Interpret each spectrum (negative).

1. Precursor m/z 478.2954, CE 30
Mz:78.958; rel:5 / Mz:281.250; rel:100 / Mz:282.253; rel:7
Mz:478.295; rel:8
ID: lysophosphatidylethanolamine; LPE 18:1; C23H46NO7P; [M-H]-. Elutes at 7.9 min.
Fragment ions: 478.295 C23H45NO7P- precursor | 281.250 C18H33O2-

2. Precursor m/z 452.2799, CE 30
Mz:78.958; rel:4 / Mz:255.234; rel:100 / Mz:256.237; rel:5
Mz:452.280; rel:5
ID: [M-H]- of LPE 16:0, C21H44NO7P (rule-based lipid annotation). Elutes at 7.5 min.
Fragment ions: 452.280 C21H43NO7P- precursor | 255.234 C16H31O2-

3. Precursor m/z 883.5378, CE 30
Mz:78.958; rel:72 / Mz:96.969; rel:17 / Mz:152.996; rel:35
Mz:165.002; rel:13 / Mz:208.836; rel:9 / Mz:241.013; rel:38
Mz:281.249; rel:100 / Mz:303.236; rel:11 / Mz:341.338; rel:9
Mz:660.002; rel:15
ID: Fragments are those of a phosphatidylinositol. Mass fits PI 18:1_20:4, C47H81O13P, as [M-H]-. Elutes at 14.7 min.
Fragment ions: 281.249 C18H33O2- | 241.013 C6H10O8P- | 152.996 C3H6O5P-

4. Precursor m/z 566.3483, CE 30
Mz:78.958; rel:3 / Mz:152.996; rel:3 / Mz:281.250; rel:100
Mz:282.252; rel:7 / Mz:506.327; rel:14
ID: LPC 18:1, C26H52NO7P, [M+HCOO]-; lysophosphatidylcholine by its class-specific fragments. Elutes at 8.0 min.
Fragment ions: 506.327 C25H49NO7P- loss of C2H4O2 | 281.250 C18H33O2-

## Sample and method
Species: Homo sapiens
MS platform: Thermo Q Exactive Orbitrap
Preparation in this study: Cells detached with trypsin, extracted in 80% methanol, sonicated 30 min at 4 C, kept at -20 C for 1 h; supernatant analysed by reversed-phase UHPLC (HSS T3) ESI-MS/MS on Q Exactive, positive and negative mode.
Time: 24 h
Strain: T24 bladder cancer cell line
Method: negative mode, reversed phase
Material: cultured cells
Sample metadata: treatment: Hypoxia plus glucose restriction
Study: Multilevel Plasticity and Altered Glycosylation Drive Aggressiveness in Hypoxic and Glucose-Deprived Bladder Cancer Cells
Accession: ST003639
